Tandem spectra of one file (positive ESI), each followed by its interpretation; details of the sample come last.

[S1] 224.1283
high (above 33% of base peak): 224.1282 [precursor] | mid (8-33%): 58.0653 [C3H8N+]; 93.0701 [C7H9+]; 121.0649 [C8H9O+]; 165.0545 [C9H9O3+ (C3H9N lost)] | low (below 8%): 60.0809 [C3H10N+]; 79.0543 [C6H7+]; 91.0544 [C7H7+]; 113.9638; 119.0493 [C8H7O+]; 141.9584; 155.9747; 159.9690; 200.9720
Interpretation: Composition C12H18NO3+; not identified further. Confidence 1.00. tR 466 s.

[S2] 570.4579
high (above 33% of base peak): 71.0856 [C5H11+]; 74.0965; 89.0599 [C4H9O2+]; 101.0600 [C5H9O2+]; 130.1590; 133.0859 [C6H13O3+] | mid (8-33%): 57.0701 [C4H9+]; 85.1013 [C6H13+]; 177.1121 [C8H17O4+]; 371.2284 [C16H35O9+]; 553.4310 [C29H61O9+ (NH3 lost)] | low (below 8%): 87.0443 [C4H7O2+]; 117.0913 [C6H13O2+]; 570.4563 [precursor]
Interpretation: Best ion formula, uncertain: C29H64NO9+. Likely class: Organooxygen compounds. Confidence 0.83. tR 468 s.

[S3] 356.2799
high (above 33% of base peak): 57.0701 [C4H9+]; 121.0649 [C8H9O+]; 165.0910 [C10H13O2+]; 227.1280 [C12H19O4+] | mid (8-33%): 74.0965; 89.0599; 133.0860 | low (below 8%): 93.0702; 139.0754 [C8H11O2+]; 209.1168
Interpretation: Composition C20H38NO4+; not identified further. Confidence 1.00. tR 456 s.

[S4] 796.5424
high (above 33% of base peak): 57.0702 [C4H9+]; 89.0599 [C4H9O2+]; 133.0860 [C6H13O3+] | mid (8-33%): 87.0443 [C4H7O2+]; 121.0650 [C8H9O+]; 131.0704 [C6H11O3+]; 147.0807 [C10H11O+]; 177.1124 [C8H17O4+]; 233.1903 [C16H25O+]; 277.2166 [C18H29O2+]; 796.5416 [precursor] | low (below 8%): 165.0910 [C10H13O2+]; 175.0968 [C8H15O4+]; 779.5217
Interpretation: C40H78NO14+; most likely C40H74O14 as [M+NH4]+. No structure assigned. Confidence 0.98. tR 460 s.
Possible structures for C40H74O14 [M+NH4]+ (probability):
- Triton X-100.13, CC(C)(C)CC(C)(C)c1ccc(OCCOCCOCCOCCOCCOCCOCCOCCOCCOCCOCCOCCOCCO)cc1, p=48%
- CCCCCCCCc1ccc(OCCOCCOCCOCCOCCOCCOCCOCCOCCOCCOCCOCCOCCO)cc1, p=15%
- other, p=37%

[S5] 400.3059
high (above 33% of base peak): 57.0701 [C4H9+]; 89.0599; 121.0649 [C8H9O+]; 271.1541 [C14H23O5+] | mid (8-33%): 133.0859; 165.0910 [C10H13O2+]; 209.1171 [C12H17O3+]; 383.2792 [C22H39O5+ (NH3 lost)] | low (below 8%): 74.0965; 147.0805 [C10H11O+]; 177.1121; 183.1013; 233.1901; 277.2164
Interpretation: Composition C22H42NO5+; not identified further. Confidence 1.00. tR 471 s.

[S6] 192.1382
high (above 33% of base peak): 133.0647 [C9H9O+ (C3H9N lost)]; 192.1381 [precursor] | mid (8-33%): 58.0653 [C3H8N+]; 105.0701 [C8H9+ (C4H9NO lost)] | low (below 8%): 128.0193
Interpretation: Composition C12H18NO+; not identified further. Confidence 0.91. tR 453 s.
Possible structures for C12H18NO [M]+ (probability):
- (4-acetylphenyl)methyl-trimethylazanium, CC(=O)c1ccc(C[N+](C)(C)C)cc1, p=30%
- other, p=70%

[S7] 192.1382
high (above 33% of base peak): 133.0647 [C9H9O+ (C3H9N lost)]; 192.1380 [precursor] | mid (8-33%): 58.0653 [C3H8N+]; 105.0701 [C8H9+ (C4H9NO lost)] | low (below 8%): 128.0193
Interpretation: Composition C12H18NO+; not identified further. Confidence 0.91. tR 465 s.
Possible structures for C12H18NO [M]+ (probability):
- (4-acetylphenyl)methyl-trimethylazanium, CC(=O)c1ccc(C[N+](C)(C)C)cc1, p=30%
- other, p=70%

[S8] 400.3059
high (above 33% of base peak): 57.0701 [C4H9+]; 89.0599; 121.0649 [C8H9O+]; 271.1540 [C14H23O5+] | mid (8-33%): 74.0964; 133.0858; 165.0909 [C10H13O2+]; 209.1171 [C12H17O3+]; 383.2791 [C22H39O5+ (NH3 lost)] | low (below 8%): 93.0701; 147.0804 [C10H11O+]; 177.1122; 233.1899; 277.2165
Interpretation: Composition C22H42NO5+; not identified further. Confidence 1.00. tR 465 s.

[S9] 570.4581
high (above 33% of base peak): 74.0965; 89.0599 [C4H9O2+]; 130.1590; 133.0859 [C6H13O3+] | mid (8-33%): 57.0701 [C4H9+]; 71.0856 [C5H11+]; 85.1013 [C6H13+]; 177.1122 [C8H17O4+]; 371.2269 [C16H35O9+]; 553.4312 [C29H61O9+ (NH3 lost)]; 570.4534 [precursor] | low (below 8%): 87.0442 [C4H7O2+]; 99.1171 [C7H15+]; 183.2106 [C13H27+]
Interpretation: Composition C29H64NO9+; not identified further. Likely class: Organooxygen compounds. Confidence 1.00. tR 455 s.

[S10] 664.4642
high (above 33% of base peak): 57.0701 [C4H9+]; 89.0599 [C4H9O2+]; 133.0859 [C6H13O3+]; 277.2163 [C18H29O2+] | mid (8-33%): 87.0443 [C4H7O2+]; 121.0649 [C8H9O+]; 147.0804 [C10H11O+]; 165.0910 [C10H13O2+]; 177.1122 [C8H17O4+]; 233.1902; 647.4370 [C34H63O11+ (NH3 lost)]; 664.4637 [precursor] | low (below 8%): 131.0703 [C6H11O3+]; 321.2426 [C20H33O3+]
Interpretation: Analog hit: Nonoxynol-9 | CCCCCCCCCc1ccc(OCCOCCOCCOCCOCCOCCOCCOCCOCCO)cc1 | [M+NH4]+ | delta +30.0106 | +CH2O. 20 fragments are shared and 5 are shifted. Likely C34H62O11, observed as [M+NH4]+. Treat the relationship as a lead only. tR 471 s.

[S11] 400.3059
high (above 33% of base peak): 57.0701 [C4H9+]; 89.0599; 121.0649 [C8H9O+]; 271.1541 [C14H23O5+] | mid (8-33%): 74.0965; 133.0859; 165.0910 [C10H13O2+]; 209.1173 [C12H17O3+]; 383.2791 [C22H39O5+ (NH3 lost)] | low (below 8%): 147.0805 [C10H11O+]; 177.1122; 183.1015; 233.1905; 277.2160
Interpretation: Composition C22H42NO5+; not identified further. Likely class: Benzene and substituted derivatives. Confidence 1.00. tR 458 s.

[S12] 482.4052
high (above 33% of base peak): 57.0701 [C4H9+]; 89.0599; 130.1591; 133.0859; 283.1754 [C12H27O7+] | mid (8-33%): 71.0856 [C5H11+]; 74.0965; 85.1013 [C6H13+]; 172.1157; 177.1120; 465.3780 [C25H53O7+ (NH3 lost)] | low (below 8%): 100.1125; 113.1328 [C8H17+]; 116.0532
Interpretation: Composition C25H56NO7+; not identified further. Confidence 0.97. tR 463 s.

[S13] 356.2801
high (above 33% of base peak): 57.0701 [C4H9+]; 121.0649 [C8H9O+]; 165.0910 [C10H13O2+]; 227.1280 [C12H19O4+] | mid (8-33%): 74.0965; 89.0599; 133.0860 | low (below 8%): 93.0702 [C7H9+]; 139.0753 [C8H11O2+]; 209.1178
Interpretation: Composition C20H38NO4+; not identified further. Confidence 1.00. tR 462 s.

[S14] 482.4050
high (above 33% of base peak): 74.0965; 89.0599; 130.1590; 133.0859; 283.1753 [C12H27O7+] | mid (8-33%): 57.0701 [C4H9+]; 71.0855 [C5H11+]; 85.1013 [C6H13+]; 172.1153; 177.1122; 465.3781 [C25H53O7+ (NH3 lost)] | low (below 8%): 100.1123; 116.0530; 195.1223
Interpretation: Composition C25H56NO7+; not identified further. Confidence 0.97. tR 457 s.

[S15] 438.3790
high (above 33% of base peak): 57.0701 [C4H9+]; 71.0856 [C5H11+]; 89.0599; 133.0859; 239.1490 [C10H23O6+] | mid (8-33%): 74.0965; 85.1013 [C6H13+]; 127.1118 [C8H15O+]; 177.1120; 421.3518 [C23H49O6+ (NH3 lost)] | low (below 8%): 69.0697; 130.1589; 151.0963 [C6H15O4+]; 195.1225
Interpretation: C23H52NO6+; most likely C23H48O6 as [M+NH4]+. No structure assigned. Confidence 0.99. tR 467 s.
Possible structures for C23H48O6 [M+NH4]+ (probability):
- 2-[2-[2-[2-(2-tridecoxyethoxy)ethoxy]ethoxy]ethoxy]ethanol, CCCCCCCCCCCCCOCCOCCOCCOCCOCCO, p=30%
- other, p=70%

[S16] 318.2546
high (above 33% of base peak): 58.0654 [C3H8N+]; 72.0808 [C4H10N+]; 318.2543 [precursor] | low (below 8%): 74.0965 [C4H12N+]; 86.0965; 90.0916
Interpretation: Composition C19H32N3O+; not identified further. Confidence 0.97. tR 464 s.

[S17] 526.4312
high (above 33% of base peak): 89.0599; 133.0859 | mid (8-33%): 57.0701 [C4H9+]; 71.0855 [C5H11+]; 74.0965; 85.1013 [C6H13+]; 130.1590; 177.1122; 327.2013 [C14H31O8+]; 509.4041 [C27H57O8+ (NH3 lost)] | low (below 8%): 69.0698; 99.1171 [C7H15+]; 315.2897; 526.4291 [precursor]
Interpretation: Composition C27H60NO8+; not identified further. Likely class: Organooxygen compounds. Confidence 1.00. tR 470 s.

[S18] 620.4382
high (above 33% of base peak): 57.0701 [C4H9+]; 89.0599 [C4H9O2+]; 133.0859 [C6H13O3+]; 277.2162 [C18H29O2+] | mid (8-33%): 87.0442 [C4H7O2+]; 121.0649 [C8H9O+]; 147.0805 [C10H11O+]; 165.0910 [C10H13O2+]; 177.1121 [C8H17O4+]; 233.1901 [C16H25O+]; 321.2426 [C20H33O3+]; 491.2843 [C24H43O10+]; 603.4101 [C32H59O10+ (NH3 lost)]; 620.4374 [precursor]
Interpretation: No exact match. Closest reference: Nonoxynol-9, CCCCCCCCCc1ccc(OCCOCCOCCOCCOCCOCCOCCOCCOCCO)cc1 ([M+NH4]+ 634.4525), shifted by -14.0157 (-CH2). 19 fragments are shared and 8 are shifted. That gives C32H58O10 ([M+NH4]+). Likely change: one CH2 fewer (demethylated form or lower homolog). The scaffold is a hypothesis. tR 456 s.

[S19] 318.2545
high (above 33% of base peak): 58.0654 [C3H8N+]; 72.0808 [C4H10N+]; 318.2543 [precursor] | low (below 8%): 73.0886; 74.0965 [C4H12N+]; 86.0967
Interpretation: Composition C19H32N3O+; not identified further. Confidence 0.97. tR 456 s.

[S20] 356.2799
high (above 33% of base peak): 57.0701 [C4H9+]; 121.0649 [C8H9O+]; 165.0910 [C10H13O2+]; 227.1280 [C12H19O4+] | mid (8-33%): 89.0599; 133.0859 | low (below 8%): 74.0965; 93.0701; 139.0753 [C8H11O2+]; 147.0804; 209.1171
Interpretation: Composition C20H38NO4+; not identified further. Confidence 1.00. tR 468 s.

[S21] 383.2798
high (above 33% of base peak): 57.0701 [C4H9+]; 89.0599; 121.0650 [C8H9O+]; 133.0860; 165.0911 [C10H13O2+]; 271.1543 [C14H23O5+] | mid (8-33%): 93.0702 [C7H9+]; 95.0857 [C7H11+]; 109.1016 [C8H13+]; 147.0807 [C10H11O+]; 177.1127; 209.1175 [C12H17O3+]; 233.1896 [C16H25O+]; 347.2601 [C22H35O3+ (2 H2O lost)]
Interpretation: Composition C22H39O5+; not identified further. Likely class: Benzene and substituted derivatives. Confidence 1.00. tR 464 s.

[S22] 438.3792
high (above 33% of base peak): 57.0701 [C4H9+]; 71.0856 [C5H11+]; 89.0599; 133.0859; 239.1491 [C10H23O6+] | mid (8-33%): 74.0965; 85.1013 [C6H13+]; 130.1590; 177.1120; 421.3521 [C23H49O6+ (NH3 lost)] | low (below 8%): 83.0855; 99.1171 [C7H15+]; 151.0970 [C6H15O4+]; 195.1221 [C8H19O5+]
Interpretation: C23H52NO6+; most likely C23H48O6 as [M+NH4]+. No structure assigned. Confidence 0.90. tR 458 s.
Possible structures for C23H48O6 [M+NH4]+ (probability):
- 2-[2-[2-[2-(2-tridecoxyethoxy)ethoxy]ethoxy]ethoxy]ethanol, CCCCCCCCCCCCCOCCOCCOCCOCCOCCO, p=19%
- CCCCCCCCCCCC(C)OCCOCCOCCOCCOCCO (in silico), p=13%
- other, p=68%

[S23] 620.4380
high (above 33% of base peak): 57.0701 [C4H9+]; 89.0599 [C4H9O2+]; 133.0858 [C6H13O3+]; 277.2163 [C18H29O2+] | mid (8-33%): 87.0443 [C4H7O2+]; 121.0649 [C8H9O+]; 147.0804 [C10H11O+]; 165.0909 [C10H13O2+]; 177.1121 [C8H17O4+]; 233.1901 [C16H25O+]; 603.4103 [C32H59O10+ (NH3 lost)]; 620.4374 [precursor] | low (below 8%): 321.2429 [C20H33O3+]; 491.2838 [C24H43O10+]
Interpretation: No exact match. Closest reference: Nonoxynol-9, CCCCCCCCCc1ccc(OCCOCCOCCOCCOCCOCCOCCOCCOCCO)cc1 ([M+NH4]+ 634.4525), shifted by -14.0157 (-CH2). 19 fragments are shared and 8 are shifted. Likely C32H58O10, observed as [M+NH4]+. Most simply one CH2 fewer (demethylated form or lower homolog), position undetermined. Treat the relationship as a lead only. tR 468 s.

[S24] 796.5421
high (above 33% of base peak): 57.0701 [C4H9+]; 89.0599 [C4H9O2+]; 133.0859 [C6H13O3+] | mid (8-33%): 87.0442 [C4H7O2+]; 121.0650 [C8H9O+]; 131.0703 [C6H11O3+]; 147.0808 [C10H11O+]; 165.0909 [C10H13O2+]; 175.0970 [C8H15O4+]; 177.1123 [C8H17O4+]; 233.1903 [C16H25O+]; 277.2163 [C18H29O2+]; 796.5428 [precursor] | low (below 8%): 779.5178 [C40H75O14+ (NH3 lost)]
Interpretation: C40H78NO14+; most likely C40H74O14 as [M+NH4]+. No structure assigned. Confidence 0.98. tR 454 s.
Possible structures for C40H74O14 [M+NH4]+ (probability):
- Triton X-100.13, CC(C)(C)CC(C)(C)c1ccc(OCCOCCOCCOCCOCCOCCOCCOCCOCCOCCOCCOCCOCCO)cc1, p=48%
- CCCCCCCCc1ccc(OCCOCCOCCOCCOCCOCCOCCOCCOCCOCCOCCOCCOCCO)cc1, p=15%
- other, p=37%

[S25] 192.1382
high (above 33% of base peak): 133.0647 [C9H9O+ (C3H9N lost)]; 192.1381 [precursor] | mid (8-33%): 58.0653 [C3H8N+]; 105.0702 [C8H9+ (C4H9NO lost)] | low (below 8%): 128.0193
Interpretation: Composition C12H18NO+; not identified further. Confidence 0.91. tR 459 s.
Possible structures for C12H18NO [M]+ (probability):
- (4-acetylphenyl)methyl-trimethylazanium, CC(=O)c1ccc(C[N+](C)(C)C)cc1, p=30%
- other, p=70%

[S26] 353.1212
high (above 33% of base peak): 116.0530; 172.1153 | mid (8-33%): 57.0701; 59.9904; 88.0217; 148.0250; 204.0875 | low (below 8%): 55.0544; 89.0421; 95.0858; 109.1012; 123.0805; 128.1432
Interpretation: No confident match or formula. tR 465 s.

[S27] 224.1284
high (above 33% of base peak): 224.1284 [precursor] | mid (8-33%): 58.0654 [C3H8N+]; 93.0702 [C7H9+]; 121.0650 [C8H9O+]; 165.0547 [C9H9O3+ (C3H9N lost)] | low (below 8%): 60.0810 [C3H10N+]; 79.0544 [C6H7+]; 91.0544 [C7H7+]; 113.9639; 119.0494 [C8H7O+]; 141.9587; 155.9748; 159.9691; 200.9722
Interpretation: Composition C12H18NO3+; not identified further. Confidence 1.00. tR 460 s.

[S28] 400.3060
high (above 33% of base peak): 57.0701 [C4H9+]; 89.0599; 121.0650 [C8H9O+]; 271.1542 [C14H23O5+] | mid (8-33%): 133.0859; 165.0910 [C10H13O2+]; 209.1173 [C12H17O3+]; 383.2793 [C22H39O5+ (NH3 lost)] | low (below 8%): 74.0965; 147.0805 [C10H11O+]; 177.1123; 183.1016; 233.1902; 277.2161
Interpretation: Composition C22H42NO5+; not identified further. Likely class: Benzene and substituted derivatives. Confidence 1.00. tR 452 s.

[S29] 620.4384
high (above 33% of base peak): 57.0701 [C4H9+]; 89.0599 [C4H9O2+]; 133.0859 [C6H13O3+]; 277.2164 [C18H29O2+] | mid (8-33%): 87.0443 [C4H7O2+]; 121.0650 [C8H9O+]; 147.0805 [C10H11O+]; 165.0910 [C10H13O2+]; 177.1122 [C8H17O4+]; 233.1902 [C16H25O+]; 321.2429 [C20H33O3+]; 603.4103 [C32H59O10+ (NH3 lost)]; 620.4379 [precursor] | low (below 8%): 491.2845 [C24H43O10+]
Interpretation: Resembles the [M+NH4]+ spectrum of Nonoxynol-9 (CCCCCCCCCc1ccc(OCCOCCOCCOCCOCCOCCOCCOCCOCCO)cc1, m/z 634.4525); the precursor differs by -CH2. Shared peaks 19, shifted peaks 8. So [M+NH4]+ of C32H58O10. Most simply one CH2 fewer (demethylated form or lower homolog), position undetermined. The scaffold is a hypothesis. tR 462 s.

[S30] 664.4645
high (above 33% of base peak): 57.0701 [C4H9+]; 89.0599 [C4H9O2+]; 133.0859 [C6H13O3+]; 277.2163 [C18H29O2+] | mid (8-33%): 87.0443 [C4H7O2+]; 121.0649 [C8H9O+]; 131.0703 [C6H11O3+]; 147.0805 [C10H11O+]; 165.0910 [C10H13O2+]; 177.1122 [C8H17O4+]; 233.1902; 647.4373 [C34H63O11+ (NH3 lost)]; 664.4636 [precursor] | low (below 8%): 321.2429 [C20H33O3+]
Interpretation: Level 3: related to the [M+NH4]+ ion of Nonoxynol-9, CCCCCCCCCc1ccc(OCCOCCOCCOCCOCCOCCOCCOCCOCCO)cc1, with +CH2O (+30.0106 Da). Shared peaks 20, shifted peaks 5. So [M+NH4]+ of C34H62O11. The scaffold is a hypothesis. tR 464 s.

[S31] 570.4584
high (above 33% of base peak): 74.0965; 89.0599 [C4H9O2+]; 130.1590; 133.0859 [C6H13O3+] | mid (8-33%): 57.0701 [C4H9+]; 71.0856 [C5H11+]; 85.1013 [C6H13+]; 177.1121 [C8H17O4+]; 371.2277 [C16H35O9+]; 553.4308 [C29H61O9+ (NH3 lost)]; 570.4593 [precursor] | low (below 8%): 73.0648 [C4H9O+]; 99.1171 [C7H15+]; 117.0912 [C6H13O2+]
Interpretation: Composition C29H64NO9+; not identified further. Confidence 1.00. tR 462 s.

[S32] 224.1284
high (above 33% of base peak): 165.0546 [C9H9O3+ (C3H9N lost)]; 224.1283 [precursor] | mid (8-33%): 58.0653 [C3H8N+]; 93.0702 [C7H9+]; 121.0649 [C8H9O+] | low (below 8%): 60.0810 [C3H10N+]; 79.0543 [C6H7+]; 91.0544 [C7H7+]; 113.9639; 119.0494 [C8H7O+]; 141.9586; 155.9747; 159.9691; 200.9722
Interpretation: Composition C12H18NO3+; not identified further. Confidence 1.00. tR 453 s.

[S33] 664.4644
high (above 33% of base peak): 57.0701 [C4H9+]; 89.0599 [C4H9O2+]; 133.0858 [C6H13O3+] | mid (8-33%): 87.0442 [C4H7O2+]; 121.0649 [C8H9O+]; 147.0804 [C10H11O+]; 165.0910 [C10H13O2+]; 177.1121 [C8H17O4+]; 233.1901; 277.2162 [C18H29O2+]; 647.4368 [C34H63O11+ (NH3 lost)]; 664.4639 [precursor] | low (below 8%): 131.0703 [C6H11O3+]; 321.2425 [C20H33O3+]
Interpretation: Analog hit: Nonoxynol-9 | CCCCCCCCCc1ccc(OCCOCCOCCOCCOCCOCCOCCOCCOCCO)cc1 | [M+NH4]+ | delta +30.0106 | +CH2O. (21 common, 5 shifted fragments) So [M+NH4]+ of C34H62O11. Treat the relationship as a lead only. tR 458 s.

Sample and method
Study organism: Cyanobacteria
Acquired on: Q Exactive
Preparation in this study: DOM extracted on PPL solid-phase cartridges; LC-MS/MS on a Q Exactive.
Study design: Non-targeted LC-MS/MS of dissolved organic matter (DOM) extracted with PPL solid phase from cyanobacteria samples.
Extract: PPL solid phase extraction
Material: dissolved organic matter PPL extract
Study: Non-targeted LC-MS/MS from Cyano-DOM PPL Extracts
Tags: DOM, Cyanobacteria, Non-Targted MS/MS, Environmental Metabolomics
